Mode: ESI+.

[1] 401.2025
strong (>30%): 70.0654 [C4H8N+] 187.1077 [C8H15N2O3+] 231.0974 [C9H15N2O5+]
medium (5-30%): 72.0810 [C4H10N+] 86.0965 [C5H12N+] 116.0706 [C5H10NO2+] 143.1178 [C7H15N2O+] 173.0920 [C7H13N2O3+] 187.1437 [C9H19N2O2+] 217.1183 [C9H17N2O4+]
Assignment: Ion C17H29N4O7+, likely [M+H]+ of C17H28N4O7; structure open. Confidence 0.96. RT = 1.3 min

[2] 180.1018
strong (>30%): 84.0809 [C5H10N+ (C5H4O2 lost)] 86.0965 108.0443 [C6H6NO+ (C4H8O lost)] 109.0760 111.9683 120.0807 [C8H10N+ (C2H4O2 lost)] 121.0647 [C8H9O+ (C2H5NO lost)] 152.0706 [C8H10NO2+ (C2H4 lost)] 174.9849 180.1017 [C10H14NO2+ (precursor)]
Assignment: Composition C10H14NO2+; not identified further. Confidence 1.00. RT = 1.4 min

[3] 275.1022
strong (>30%): 159.0917 [C10H11N2+] 184.0757 [C12H10NO+ (C2H5NO3 lost)] 188.0705 [C11H10NO2+ (C3H5NO2 lost)] 202.0862 [C12H12NO2+ (C2H3NO2 lost)]
medium (5-30%): 70.0654 [C4H8N+] 84.0809 [C5H10N+] 86.0965 129.1021 130.0651 [C9H8N+] 205.0972 [C11H13N2O2+ (C3H2O2 lost)]
Assignment: Formula only (level 4): C14H14N2O4, [M+H]+. RT = 1.4 min

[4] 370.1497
strong (>30%): 70.0654 [C4H8N+] 89.0597 [C4H9O2+] 91.0542 [C7H7+] 125.0471 [C6H7NO2+•] 210.0911 [C14H12NO+] 256.0965 [C15H14NO3+] 274.1070 [C15H16NO4+ (C2H8O4 lost)] 306.1328 [C16H20NO5+ (CH2O2 + H2O lost)] 334.1278 [C17H20NO6+ (2 H2O lost)] 352.1391 [C17H22NO7+ (H2O lost)]
Assignment: Formula only (level 4): ion C17H24NO8+; adduct uncertain. RT = 1.5 min

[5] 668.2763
strong (>30%): 126.0550 [C6H8NO2+] 188.0705 [C11H10NO2+] 285.0865 [C15H13N2O4+] 302.1123 [C15H16N3O4+] 319.1396
medium (5-30%): 84.0445 [C4H6NO+] 130.0653 [C9H8N+] 204.0868 [C8H14NO5+] 205.0970 [C11H13N2O2+] 243.0773 [C13H11N2O3+]
Assignment: Composition C29H42N5O13+; not identified further. Confidence 0.97. RT = 1.5 min

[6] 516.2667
strong (>30%): 70.0654 [C4H8N+] 141.1022 [C7H13N2O+] 169.0971 [C8H13N2O2+] 288.1549 [C12H22N3O5+]
medium (5-30%): 86.0965 [C5H12N+] 144.0808 [C10H10N+] 173.0917 [C7H13N2O3+] 187.1074 [C8H15N2O3+] 201.1230 [C9H17N2O3+] 270.1443 [C12H20N3O4+]
Assignment: Ion C22H38N5O9+, likely [M+H]+ of C22H37N5O9; structure open. Confidence 0.98. RT = 1.5 min.
Structure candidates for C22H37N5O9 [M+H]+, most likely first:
  CC(C)CC(NC(=O)C(N)CC(=O)O)C(=O)N1CCCC1C(=O)NC(C)C(=O)NC(C(=O)O)C(C)O (in silico), p=0.06
  CCC(C)C(NC(=O)C(N)CC(=O)O)C(=O)N1CCCC1C(=O)NC(C)C(=O)NC(C(=O)O)C(C)O (in silico), p=0.05
  not listed, p=0.89

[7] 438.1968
strong (>30%): 86.0964 [C5H12N+] 99.0440 [C5H7O2+] 210.1122 [C11H16NO3+] 230.1387 [C11H20NO4+] 258.1332 [C12H20NO5+] 276.1439 [C12H22NO6+] 402.1743 [C18H28NO9+ (2 H2O lost)] 420.1863 [C18H30NO10+ (H2O lost)]
medium (5-30%): 70.0654 [C4H8N+] 354.1452
Assignment: Composition C18H32NO11+; not identified further. Confidence 0.99. RT = 1.6 min

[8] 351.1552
strong (>30%): 142.1226 [C8H16NO+] 144.0808 [C10H10N+] 146.0600 [C9H8NO+] 156.0808 [C11H10N+] 188.0705 [C11H10NO2+] 202.0707 [C8H12NO5+] 229.0971 [C13H13N2O2+] 271.1071 [C15H15N2O3+ (C2H8O3 lost)] 316.1170 [C17H18NO5+ (H2O + NH3 lost)]
medium (5-30%): 130.0650 [C9H8N+]
Assignment: Ion C17H23N2O6+, likely [M+H]+ of C17H22N2O6; structure open. Confidence 0.99. RT = 1.6 min

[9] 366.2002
strong (>30%): 72.0810 [C4H10N+] 120.0807 [C8H10N+] 219.1495 [C13H19N2O+] 347.1674 348.1698
medium (5-30%): 70.0654 [C4H8N+] 86.0601 [C4H8NO+] 86.0964 [C5H12N+] 116.0707 [C5H10NO2+] 324.2010
Assignment: Ion C18H28N3O5+, likely [M+H]+ of C18H27N3O5; structure open. Confidence 0.91. RT = 1.7 min

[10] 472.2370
strong (>30%): 70.0654 [C4H8N+] 187.1077 [C8H15N2O3+]
medium (5-30%): 86.0965 [C5H12N+] 110.0713 [C5H8N3+] 116.0705 [C5H10NO2+] 128.1073 [C7H14NO+] 143.1179 [C7H15N2O+] 173.0920 [C7H13N2O3+] 217.1184 [C9H17N2O4+] 393.2095
Assignment: Ion C20H34N5O8+, likely [M+H]+ of C20H33N5O8; structure open. Confidence 0.94. RT = 1.8 min

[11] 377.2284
strong (>30%): 164.1070 [C10H14NO+] 323.1962 [C17H27N2O4+ (3 H2O lost)]
medium (5-30%): 72.0810 [C4H10N+] 86.0965 [C5H12N+] 166.1226 [C10H16NO+] 178.1226 [C11H16NO+] 182.1176 [C10H16NO2+] 200.1279 [C10H18NO3+] 277.1903 [C16H25N2O2+] 324.1993
Assignment: Ion C17H33N2O7+, likely [M+H]+ of C17H32N2O7; structure open. Confidence 0.93. RT = 1.8 min

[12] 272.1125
strong (>30%): 70.0654 [C4H8N+] 82.0652 [C5H8N+] 86.0965 [C5H12N+] 126.0550 [C6H8NO2+] 150.0550 [C8H8NO2+]
medium (5-30%): 84.0809 [C5H10N+] 108.0444 [C6H6NO+] 116.0706 [C5H10NO2+] 124.0757 [C7H10NO+] 175.1189
Assignment: Ion C12H18NO6+, likely [M+H]+ of C12H17NO6; structure open. Confidence 0.97. RT = 1.9 min

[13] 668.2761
strong (>30%): 126.0550 [C6H8NO2+] 188.0706 [C11H10NO2+] 302.1127 [C15H16N3O4+] 319.1399
medium (5-30%): 84.0445 [C4H6NO+] 130.0651 [C9H8N+] 138.0549 [C7H8NO2+] 204.0868 [C8H14NO5+] 243.0762 [C13H11N2O3+] 285.0862 [C15H13N2O4+]
Assignment: Ion C29H42N5O13+, likely [M+H]+ of C29H41N5O13; structure open. Confidence 0.92. RT = 2.0 min

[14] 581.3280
strong (>30%): 70.0654 [C4H8N+] 213.1234 [C10H17N2O3+]
medium (5-30%): 116.0706 [C5H10NO2+] 169.1336 [C9H17N2O+] 197.1282 [C10H17N2O2+] 214.1264 252.1337 [C12H18N3O3+] 411.2239 [C19H31N4O6+]
weak (<5%): 126.0549 [C6H8NO2+] 369.2133 [C17H29N4O5+]
Assignment: Ion C27H45N6O8+, likely [M+H]+ of C27H44N6O8; structure open. Confidence 0.98. RT = 2.1 min

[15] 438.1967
strong (>30%): 86.0965 [C5H12N+] 99.0440 [C5H7O2+] 210.1124 [C11H16NO3+] 230.1386 [C11H20NO4+] 258.1333 [C12H20NO5+] 276.1437 [C12H22NO6+] 402.1754 [C18H28NO9+ (2 H2O lost)] 420.1863 [C18H30NO10+ (H2O lost)]
medium (5-30%): 70.0654 [C4H8N+] 132.1018 [C6H14NO2+]
Assignment: Composition C18H32NO11+; not identified further. Confidence 0.99. RT = 2.1 min

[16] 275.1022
strong (>30%): 159.0917 [C10H11N2+] 184.0757 [C12H10NO+ (C2H5NO3 lost)] 202.0862 [C12H12NO2+ (C2H3NO2 lost)]
medium (5-30%): 70.0654 [C4H8N+] 130.0652 [C9H8N+] 156.0809 [C11H10N+] 168.0808 [C12H10N+] 188.0705 [C11H10NO2+ (C3H5NO2 lost)] 234.9516 258.0759 [C14H12NO4+ (NH3 lost)]
Assignment: Ion C14H15N2O4+; neutral C14H14N2O4, RDBE 9; structure open. RT = 2.2 min

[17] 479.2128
strong (>30%): 70.0654 [C4H8N+] 217.1184 [C9H17N2O4+]
medium (5-30%): 120.0807 [C8H10N+] 126.0549 [C6H8NO2+] 199.1077 [C9H15N2O3+] 235.1077 [C12H15N2O3+]
weak (<5%): 84.0445 [C4H6NO+] 86.0965 [C5H12N+] 175.0865 [C10H11N2O+] 218.1216
Assignment: Composition C22H31N4O8+; not identified further. Confidence 0.99. RT = 2.2 min

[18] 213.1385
strong (>30%): 105.0699 [C8H9+]
medium (5-30%): 70.0654 [C4H8N+] 72.0810 [C4H10N+] 84.0809 [C5H10N+] 86.0965 [C5H12N+] 110.0713 120.0808 [C8H10N+ (C6H7N lost)] 203.0226 213.1393 [C14H17N2+ (precursor)]
weak (<5%): 84.0445
Assignment: Composition C14H17N2+; not identified further. Confidence 1.00. RT = 2.2 min.
Structure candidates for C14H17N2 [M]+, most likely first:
  4-methyl-1-[(3-methylphenyl)methyl]pyridin-1-ium-2-amine, Cc1cccc(C[n+]2ccc(C)cc2N)c1, p=0.12
  3-methyl-1-[(3-methylphenyl)methyl]pyridin-1-ium-2-amine, Cc1cccc(C[n+]2cccc(C)c2N)c1, p=0.10
  5-methyl-1-[(3-methylphenyl)methyl]pyridin-1-ium-2-amine, Cc1cccc(C[n+]2cc(C)ccc2N)c1, p=0.08
  not listed, p=0.70

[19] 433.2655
strong (>30%): 86.0965 [C5H12N+] 173.1285 [C8H17N2O2+] 201.1233 [C9H17N2O3+]
medium (5-30%): 70.0654 [C4H8N+] 215.1391 [C10H19N2O3+] 233.1496 [C10H21N2O4+]
weak (<5%): 314.2065
Assignment: Ion C19H37N4O7+, likely [M+H]+ of C19H36N4O7; structure open. Confidence 0.98. RT = 2.2 min

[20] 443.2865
strong (>30%): 70.0654 [C4H8N+] 86.0965 [C5H12N+] 217.1185 [C9H17N2O4+]
medium (5-30%): 72.0810 [C4H10N+] 89.0598 116.0706 [C5H10NO2+] 147.0764 [C5H11N2O3+] 199.1804 [C11H23N2O+] 216.0981 [C8H14N3O4+] 229.1545 [C11H21N2O3+]
Assignment: Ion C21H39N4O6+, likely [M+H]+ of C21H38N4O6; structure open. Confidence 0.96. RT = 2.2 min.
Structure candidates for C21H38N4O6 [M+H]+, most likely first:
  CCC(C)C(N)C(=O)NC(C(=O)N1CCCC1C(=O)NC(C(=O)O)C(C)O)C(C)CC (in silico), p=0.05
  CCC(C)C(NC(=O)C(N)CC(C)C)C(=O)N1CCCC1C(=O)NC(C(=O)O)C(C)O (in silico), p=0.04
  CCC(C)C(N)C(=O)NC(CC(C)C)C(=O)N1CCCC1C(=O)NC(C(=O)O)C(C)O (in silico), p=0.03
  not listed, p=0.88

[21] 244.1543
strong (>30%): 86.0965 [C5H12N+] 156.1020 [C8H14NO2+ (C4H8O2 lost)]
medium (5-30%): 70.0654 [C4H8N+] 82.0652 [C5H8N+] 84.0809 [C5H10N+] 128.0706 [C6H10NO2+] 129.1021
weak (<5%): 69.0702 [C5H9+] 157.1056 244.1539 [C12H22NO4+ (precursor)]
Assignment: Composition C12H22NO4+; not identified further. Confidence 1.00. RT = 2.2 min

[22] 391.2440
strong (>30%): 178.1226 [C11H16NO+] 337.2119 [C18H29N2O4+ (3 H2O lost)]
medium (5-30%): 86.0965 [C5H12N+] 110.0600 [C6H8NO+] 180.1382 [C11H18NO+] 196.1331 [C11H18NO2+] 214.1437 [C11H20NO3+] 338.2151 355.2231 [C18H31N2O5+ (2 H2O lost)] 373.2336 [C18H33N2O6+ (H2O lost)]
Assignment: Ion C18H35N2O7+, likely [M+H]+ of C18H34N2O7; structure open. Confidence 0.95. RT = 2.3 min

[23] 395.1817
strong (>30%): 70.0654 [C4H8N+] 116.0706 [C5H10NO2+] 178.0724 198.0914 [C13H12NO+] 234.1125 [C13H16NO3+] 341.1498 [C19H21N2O4+ (3 H2O lost)] 359.1604 [C19H23N2O5+ (2 H2O lost)]
medium (5-30%): 86.0965 [C5H12N+] 120.0808 [C8H10N+] 171.0804 [C12H11O+]
Assignment: Composition C19H27N2O7+; not identified further. Confidence 0.92. RT = 2.3 min

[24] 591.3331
strong (>30%): 126.0550 [C6H8NO2+] 138.0550 [C7H8NO2+] 204.0868 [C8H14NO5+]
medium (5-30%): 84.0445 [C4H6NO+] 89.0597 [C4H9O2+] 133.0859 144.0655 [C6H10NO3+] 168.0656 [C8H10NO3+] 186.0761 [C8H12NO4+] 371.2278 [C16H35O9+]
Assignment: Ion C24H51N2O14+, likely [M+NH4]+ of C24H47NO14; structure open. Confidence 0.91. RT = 2.3 min.
Structure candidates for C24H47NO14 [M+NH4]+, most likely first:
  CC(=O)NC1C(OCCOCCOCCOCCOCCOCCOCCOCCO)OC(CO)C(O)C1O (in silico), p=0.16
  not listed, p=0.84

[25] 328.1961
strong (>30%): 73.0287 [C3H5O2+] 89.0598 [C4H9O2+] 133.0860 283.1748 [C12H27O7+ (CH3NO lost)]
medium (5-30%): 70.0654 72.0811 86.0965 90.0631 136.0758 177.1122 [C8H17O4+]
Assignment: Composition C13H30NO8+; not identified further. Confidence 0.99. RT = 2.3 min

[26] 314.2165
strong (>30%): 59.0496 [C3H7O+] 89.0598 [C4H9O2+] 103.0754 [C5H11O2+] 133.0859 297.1903 [C13H29O7+ (NH3 lost)]
medium (5-30%): 70.0654 72.0811 86.0965 147.1017 [C7H15O3+] 177.1123
Assignment: Composition C13H32NO7+; not identified further. Confidence 1.00. RT = 2.3 min

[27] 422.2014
strong (>30%): 70.0664 86.0976 214.1438 [C11H20NO3+] 230.1389 [C11H20NO4+] 242.1387 [C12H20NO4+] 258.1335 [C12H20NO5+] 260.1490 [C12H22NO5+] 386.1809 [C18H28NO8+ (2 H2O lost)] 404.1916 [C18H30NO9+ (H2O lost)]
medium (5-30%): 99.0441 [C5H7O2+]
Assignment: Ion formula probably C18H32NO10+. Confidence 0.89. RT = 2.3 min

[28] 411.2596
strong (>30%): 70.0654 [C4H8N+] 116.0706 [C5H10NO2+] 169.1336 [C9H17N2O+] 197.1285 [C10H17N2O2+]
medium (5-30%): 72.0810 [C4H10N+] 164.1070 [C10H14NO+] 215.1392 [C10H19N2O3+] 296.1963 [C15H26N3O3+] 357.1810
weak (<5%): 198.1318
Assignment: Ion C20H35N4O5+, likely [M+H]+ of C20H34N4O5; structure open. Confidence 0.99. RT = 2.3 min.
Structure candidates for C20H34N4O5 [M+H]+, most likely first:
  CC(C)C(N)C(=O)N1CCCC1C(=O)NC(C(=O)N1CCCC1C(=O)O)C(C)C (in silico), p=0.21
  Pro-Val-Val-Pro, CC(C)C(NC(=O)C1CCCN1)C(=O)NC(C(=O)N1CCCC1C(=O)O)C(C)C, p=0.04
  not listed, p=0.75

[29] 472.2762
strong (>30%): 70.0654 [C4H8N+] 173.0921 [C7H13N2O3+]
medium (5-30%): 86.0965 [C5H12N+] 159.1129 [C7H15N2O2+] 183.1492 [C10H19N2O+] 187.1077 [C8H15N2O3+] 203.1026 [C8H15N2O4+] 286.1756 [C13H24N3O4+]
weak (<5%): 174.0958 292.1176
Assignment: Ion C21H38N5O7+, likely [M+H]+ of C21H37N5O7; structure open. Confidence 0.98. RT = 2.5 min

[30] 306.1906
strong (>30%): 270.1698 [C14H24NO4+ (2 H2O lost)] 288.1802 [C14H26NO5+ (H2O lost)]
medium (5-30%): 86.0965 [C5H12N+] 140.1070 [C8H14NO+] 145.0734 178.1227 [C11H16NO+] 196.1332 [C11H18NO2+] 214.1438 [C11H20NO3+ (C3H8O3 lost)] 252.1593 [C14H22NO3+ (3 H2O lost)] 271.1731
Assignment: Ion C14H28NO6+, likely [M+H]+ of C14H27NO6; structure open. Confidence 0.98. RT = 2.6 min

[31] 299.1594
strong (>30%): 140.0707 [C7H10NO2+]
medium (5-30%): 70.0654 [C4H8N+] 86.0965 [C5H12N+] 112.0758 [C6H10NO+] 253.1547 [C13H21N2O3+ (CH2O2 lost)]
weak (<5%): 84.0809 89.0597 116.0707 141.0742 299.1629 [C14H23N2O5+ (precursor)]
Assignment: Ion C14H23N2O5+, likely [M+H]+ of C14H22N2O5; structure open. Confidence 0.93. RT = 2.7 min.
Structure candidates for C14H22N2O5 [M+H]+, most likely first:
  CCC(C)C(NC(=O)C1CO1)C(=O)N1CCCC1C(=O)O, p=0.12
  CCC(C)C(NC(=O)C(C)=O)C(=O)N1CCCC1C(=O)O (in silico), p=0.08
  not listed, p=0.80

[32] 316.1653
strong (>30%): 144.0808 [C10H10N+]
medium (5-30%): 86.0965 [C5H12N+] 127.0865 [C6H11N2O+] 145.0843 156.0809 [C11H10N+] 157.1335 [C8H17N2O+] 170.0601 [C11H8NO+] 171.0917 [C11H11N2+] 182.0600 [C12H8NO+] 299.1384 [C17H19N2O3+ (NH3 lost)]
Assignment: Ion C17H22N3O3+, likely [M+H]+ of C17H21N3O3; structure open. Confidence 0.96. RT = 2.8 min.
Structure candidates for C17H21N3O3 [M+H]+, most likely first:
  CC(C)C(NC(=O)C1Cc2c([nH]c3ccccc23)CN1)C(=O)O (in silico), p=0.20
  CC(C)C(NC(=O)N1CCc2c([nH]c3ccccc23)C1)C(=O)O, p=0.04
  not listed, p=0.76

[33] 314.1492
strong (>30%): 144.0809 [C10H10N+] 171.0919 [C11H11N2+]
medium (5-30%): 70.0654 [C4H8N+] 86.0965 [C5H12N+] 116.0707 [C5H10NO2+] 125.0710 [C6H9N2O+] 170.0602 [C11H8NO+] 171.0765 [C7H11N2O3+] 182.0601 [C12H8NO+] 297.1227 [C17H17N2O3+ (NH3 lost)]
Assignment: Ion C17H20N3O3+, likely [M+H]+ of C17H19N3O3; structure open. Confidence 0.93. RT = 2.9 min.
Structure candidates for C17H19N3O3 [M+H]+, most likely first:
  O=C(O)C1CCCN1C(=O)C1Cc2c([nH]c3ccccc23)CN1 (in silico), p=0.19
  not listed, p=0.81

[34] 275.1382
strong (>30%): 170.0965 [C12H12N+]
medium (5-30%): 144.0808 [C10H10N+] 160.0758 [C10H10NO+] 184.0757 [C12H10NO+ (C3H9NO2 lost)] 188.1069 [C12H14NO+ (C3H5NO2 lost)] 202.0862 [C12H12NO2+ (C3H7NO lost)] 226.0863 [C14H12NO2+ (CH7NO lost)] 234.9516 258.1119 [C15H16NO3+ (NH3 lost)] 275.1386 [C15H19N2O3+ (precursor)]
Assignment: Ion C15H19N2O3+, likely [M+H]+ of C15H18N2O3; structure open. Confidence 0.94. RT = 3.0 min.
Structure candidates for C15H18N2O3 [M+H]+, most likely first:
  COC(=O)C1Cc2c([nH]c3ccccc23)C(C(C)O)N1 (in silico), p=0.12
  not listed, p=0.88

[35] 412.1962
strong (>30%): 121.0648 [C8H9O+] 158.0812 [C7H12NO3+] 394.1862 [C20H28NO7+ (H2O lost)]
medium (5-30%): 70.0654 [C4H8N+] 86.0965 [C5H12N+] 116.0706 [C5H10NO2+] 248.1281 [C14H18NO3+] 265.1306 [C14H19NO4+•] 266.1382 [C14H20NO4+] 376.1757 [C20H26NO6+ (2 H2O lost)]
Assignment: Composition C20H30NO8+; not identified further. Confidence 0.97. RT = 3.0 min

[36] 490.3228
strong (>30%): 59.0496 [C3H7O+] 70.0654 89.0597 [C4H9O2+] 103.0754 [C5H11O2+] 133.0859 147.1016 [C7H15O3+]
medium (5-30%): 86.0965 87.0441 [C4H7O2+] 116.0706 177.1122 [C8H17O4+]
Assignment: Composition C21H48NO11+; not identified further. Class: Organooxygen compounds. Confidence 1.00. RT = 3.0 min

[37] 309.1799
strong (>30%): 309.1803 [C16H25N2O4+ (precursor)]
medium (5-30%): 150.0914 [C9H12NO+] 168.1020 [C9H14NO2+] 196.1332 [C11H18NO2+] 263.1751 [C15H23N2O2+ (CH2O2 lost)]
weak (<5%): 82.0653 [C5H8N+] 87.0441 [C4H7O2+] 94.0651 [C6H8N+] 150.1277 [C10H16N+] 180.1019 [C10H14NO2+]
Assignment: Ion formula probably C16H25N2O4+. Class: Carboxylic acids and derivatives. Confidence 0.78. RT = 3.1 min

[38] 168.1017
strong (>30%): 82.0653 [C5H8N+ (C4H6O2 lost)] 84.9598 87.0441 [C4H7O2+ (C5H7N lost)] 150.0914 [C9H12NO+ (H2O lost)] 168.1020 [C9H14NO2+ (precursor)]
medium (5-30%): 102.9702 126.0550 [C6H8NO2+ (C3H6 lost)] 151.0950
weak (<5%): 132.0808 [C9H10N+ (2 H2O lost)]
Assignment: Ion C9H14NO2+, likely [M+H]+ of C9H13NO2; structure open. Confidence 0.95. RT = 3.2 min

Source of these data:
Organism: Homo sapiens
MS platform: Q Exactive
Study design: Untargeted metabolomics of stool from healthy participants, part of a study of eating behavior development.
Extract: ethanol-water (9:1)
Material: stool
Method: C18 RP-UHPLC, Q Exactive, positive mode
Clinical group: healthy
Data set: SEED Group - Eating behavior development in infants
